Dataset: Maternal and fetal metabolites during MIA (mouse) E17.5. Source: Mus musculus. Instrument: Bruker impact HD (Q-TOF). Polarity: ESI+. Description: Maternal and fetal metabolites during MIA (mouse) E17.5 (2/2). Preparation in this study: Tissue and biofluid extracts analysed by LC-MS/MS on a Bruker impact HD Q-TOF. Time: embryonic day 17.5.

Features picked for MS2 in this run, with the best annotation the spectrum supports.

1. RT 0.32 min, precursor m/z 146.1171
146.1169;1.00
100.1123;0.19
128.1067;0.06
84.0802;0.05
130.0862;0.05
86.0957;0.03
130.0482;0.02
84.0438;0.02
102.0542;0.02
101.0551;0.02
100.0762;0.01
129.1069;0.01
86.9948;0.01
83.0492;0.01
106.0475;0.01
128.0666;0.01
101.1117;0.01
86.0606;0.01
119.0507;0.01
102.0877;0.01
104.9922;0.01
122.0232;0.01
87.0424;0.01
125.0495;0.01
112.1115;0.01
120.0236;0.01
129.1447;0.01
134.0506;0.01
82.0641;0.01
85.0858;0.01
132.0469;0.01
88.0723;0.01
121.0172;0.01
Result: The ion is C7H16NO2+. Estimated probability 1.00.
Peaks:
- m/z 83.0492 C5H7O+
- m/z 84.0438 C4H6NO+
- m/z 84.0802 C5H10N+
- m/z 86.0606 C4H8NO+
- m/z 86.0957 C5H12N+
- m/z 100.0762 C5H10NO+
- m/z 100.1123 C6H14N+
- m/z 102.0542 C4H8NO2+
- m/z 128.1067 C7H14NO+
- m/z 130.0862 C6H12NO2+
- m/z 146.1169 C7H16NO2+ (precursor)

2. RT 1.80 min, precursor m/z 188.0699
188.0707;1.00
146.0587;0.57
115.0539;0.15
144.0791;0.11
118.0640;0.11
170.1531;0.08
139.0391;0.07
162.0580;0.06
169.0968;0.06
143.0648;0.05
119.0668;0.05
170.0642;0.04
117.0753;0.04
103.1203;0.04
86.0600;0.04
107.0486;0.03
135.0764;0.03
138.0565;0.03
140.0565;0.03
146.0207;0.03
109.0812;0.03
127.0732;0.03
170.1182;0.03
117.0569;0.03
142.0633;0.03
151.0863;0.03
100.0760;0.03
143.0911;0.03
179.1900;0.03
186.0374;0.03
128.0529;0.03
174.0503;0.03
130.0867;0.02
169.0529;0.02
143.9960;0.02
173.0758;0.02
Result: The ion is C11H10NO2+. Estimated probability 0.99.
Peaks:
- m/z 107.0486 C7H7O+
- m/z 115.0539 C9H7+
- m/z 118.0640 C8H8N+
- m/z 146.0587 C9H8NO+
- m/z 188.0707 C11H10NO2+ (precursor)

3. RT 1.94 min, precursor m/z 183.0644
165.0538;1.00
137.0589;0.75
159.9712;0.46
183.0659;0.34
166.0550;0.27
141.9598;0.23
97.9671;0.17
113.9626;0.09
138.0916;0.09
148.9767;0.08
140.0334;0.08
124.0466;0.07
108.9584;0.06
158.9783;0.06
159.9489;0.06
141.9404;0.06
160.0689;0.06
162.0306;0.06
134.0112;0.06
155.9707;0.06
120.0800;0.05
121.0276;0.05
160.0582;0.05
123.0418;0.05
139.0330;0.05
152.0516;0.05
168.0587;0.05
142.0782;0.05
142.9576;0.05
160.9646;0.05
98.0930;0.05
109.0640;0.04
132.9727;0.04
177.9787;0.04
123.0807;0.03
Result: The ion is C9H11O4+. Estimated probability 0.91.
Candidates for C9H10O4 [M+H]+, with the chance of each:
- 38% 3,5-Dihydroxyphenylpropionoic acid, O=C(O)CCc1cc(O)cc(O)c1
- 13% Dihydrocaffeic acid, O=C(O)CCc1ccc(O)c(O)c1
- 49% other
Peaks:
- m/z 121.0276 C7H5O2+
- m/z 137.0589 C8H9O2+
- m/z 165.0538 C9H9O3+
- m/z 183.0659 C9H11O4+ (precursor)

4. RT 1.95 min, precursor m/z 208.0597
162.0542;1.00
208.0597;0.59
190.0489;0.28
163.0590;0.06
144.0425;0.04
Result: The ion is C10H10NO4+. Estimated probability 1.00.
Peaks:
- m/z 162.0542 C9H8NO2+
- m/z 190.0489 C10H8NO3+
- m/z 208.0597 C10H10NO4+ (precursor)

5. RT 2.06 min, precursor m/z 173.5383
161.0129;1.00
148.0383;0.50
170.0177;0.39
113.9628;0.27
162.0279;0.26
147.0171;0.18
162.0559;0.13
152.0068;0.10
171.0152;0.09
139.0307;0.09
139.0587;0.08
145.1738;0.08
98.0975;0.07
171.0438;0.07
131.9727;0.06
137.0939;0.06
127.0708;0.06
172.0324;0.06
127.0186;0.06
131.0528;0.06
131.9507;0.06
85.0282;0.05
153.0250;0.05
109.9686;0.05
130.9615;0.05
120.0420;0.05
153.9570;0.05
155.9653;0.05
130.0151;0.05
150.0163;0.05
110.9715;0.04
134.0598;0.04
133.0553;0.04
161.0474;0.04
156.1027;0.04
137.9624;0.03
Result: Not annotated.

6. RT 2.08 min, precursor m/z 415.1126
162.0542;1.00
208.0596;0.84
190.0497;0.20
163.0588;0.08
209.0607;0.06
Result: The ion is C20H19N2O8+. Estimated probability 0.98.
Peaks:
- m/z 162.0542 C9H8NO2+
- m/z 190.0497 C10H8NO3+
- m/z 208.0596 C10H10NO4+

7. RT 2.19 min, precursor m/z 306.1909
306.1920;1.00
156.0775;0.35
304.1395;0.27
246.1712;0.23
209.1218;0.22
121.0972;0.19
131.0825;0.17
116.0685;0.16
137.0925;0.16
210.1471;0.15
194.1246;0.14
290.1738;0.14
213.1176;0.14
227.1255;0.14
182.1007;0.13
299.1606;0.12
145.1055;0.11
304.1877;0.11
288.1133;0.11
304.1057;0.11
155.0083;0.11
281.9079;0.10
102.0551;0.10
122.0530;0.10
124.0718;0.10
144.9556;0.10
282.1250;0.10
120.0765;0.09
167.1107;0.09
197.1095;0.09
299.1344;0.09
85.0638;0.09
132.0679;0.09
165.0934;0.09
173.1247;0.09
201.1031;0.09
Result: No annotation.

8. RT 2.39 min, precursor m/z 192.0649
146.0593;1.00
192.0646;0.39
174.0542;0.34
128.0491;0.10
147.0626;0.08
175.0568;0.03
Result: The ion is C10H10NO3+. Class: Indoles and derivatives. Estimated probability 1.00.
Peaks:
- m/z 128.0491 C9H6N+
- m/z 146.0593 C9H8NO+
- m/z 174.0542 C10H8NO2+
- m/z 192.0646 C10H10NO3+ (precursor)

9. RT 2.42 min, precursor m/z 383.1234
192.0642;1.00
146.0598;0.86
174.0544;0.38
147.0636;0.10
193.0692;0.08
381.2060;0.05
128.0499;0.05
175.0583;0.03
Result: The ion is C20H19N2O6+. Estimated probability 0.94.
Peaks:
- m/z 128.0499 C9H6N+
- m/z 146.0598 C9H8NO+
- m/z 174.0544 C10H8NO2+
- m/z 192.0642 C10H10NO3+

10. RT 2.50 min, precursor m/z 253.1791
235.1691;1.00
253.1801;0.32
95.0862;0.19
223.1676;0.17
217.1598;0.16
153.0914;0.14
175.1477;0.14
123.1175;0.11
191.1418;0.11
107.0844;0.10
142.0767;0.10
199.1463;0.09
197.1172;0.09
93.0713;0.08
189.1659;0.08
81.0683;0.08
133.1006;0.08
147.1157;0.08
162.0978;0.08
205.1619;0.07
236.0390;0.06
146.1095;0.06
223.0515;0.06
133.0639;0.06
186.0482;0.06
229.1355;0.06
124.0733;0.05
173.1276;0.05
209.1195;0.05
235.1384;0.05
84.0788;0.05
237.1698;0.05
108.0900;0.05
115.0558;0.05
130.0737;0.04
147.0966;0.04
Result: The ion is C15H25O3+. Estimated probability 0.99.
Peaks:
- m/z 107.0844 C8H11+
- m/z 133.0639 C9H9O+
- m/z 133.1006 C10H13+
- m/z 147.1157 C11H15+
- m/z 175.1477 C13H19+
- m/z 191.1418 C13H19O+
- m/z 197.1172 C11H17O3+
- m/z 223.1676 C14H23O2+
- m/z 235.1691 C15H23O2+
- m/z 253.1801 C15H25O3+ (precursor)

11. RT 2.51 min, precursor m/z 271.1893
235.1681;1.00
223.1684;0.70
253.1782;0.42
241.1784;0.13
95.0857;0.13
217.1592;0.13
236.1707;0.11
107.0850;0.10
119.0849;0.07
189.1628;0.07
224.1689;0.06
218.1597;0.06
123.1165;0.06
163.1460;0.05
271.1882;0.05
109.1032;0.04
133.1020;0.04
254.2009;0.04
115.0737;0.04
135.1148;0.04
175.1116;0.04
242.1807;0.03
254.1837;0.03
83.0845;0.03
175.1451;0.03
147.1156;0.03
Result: C15H27O4+; most likely C15H26O4 as [M+H]+. No structure assigned. Estimated probability 0.82.
Peaks:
- m/z 95.0857 C7H11+
- m/z 107.0850 C8H11+
- m/z 119.0849 C9H11+
- m/z 123.1165 C9H15+
- m/z 189.1628 C14H21+
- m/z 223.1684 C14H23O2+
- m/z 235.1681 C15H23O2+
- m/z 241.1784 C14H25O3+
- m/z 253.1782 C15H25O3+
- m/z 271.1882 C15H27O4+ (precursor)

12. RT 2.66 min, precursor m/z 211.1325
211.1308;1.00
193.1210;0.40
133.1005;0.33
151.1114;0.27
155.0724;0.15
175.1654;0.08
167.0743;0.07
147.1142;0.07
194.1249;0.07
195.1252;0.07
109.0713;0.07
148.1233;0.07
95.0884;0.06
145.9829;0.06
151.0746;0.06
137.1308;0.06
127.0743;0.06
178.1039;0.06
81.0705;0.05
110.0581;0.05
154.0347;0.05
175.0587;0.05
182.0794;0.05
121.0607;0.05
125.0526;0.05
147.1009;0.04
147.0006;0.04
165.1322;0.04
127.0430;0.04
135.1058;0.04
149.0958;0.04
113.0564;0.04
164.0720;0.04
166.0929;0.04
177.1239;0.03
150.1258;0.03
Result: The ion is C12H19O3+. Estimated probability 1.00.
Candidates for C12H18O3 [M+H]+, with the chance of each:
- 6% Jasmonic acid, CCC=CCC1C(=O)CCC1CC(=O)O
- 4% C=C1C(O)CC2C(OC(C)=O)C1C2(C)C
- 90% other
Peaks:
- m/z 81.0705 C6H9+
- m/z 127.0743 C7H11O2+
- m/z 133.1005 C10H13+
- m/z 147.1009 C7H15O3+
- m/z 148.1233 C11H16+•
- m/z 149.0958 C10H13O+
- m/z 151.0746 C9H11O2+
- m/z 151.1114 C10H15O+
- m/z 193.1210 C12H17O2+
- m/z 211.1308 C12H19O3+ (precursor)
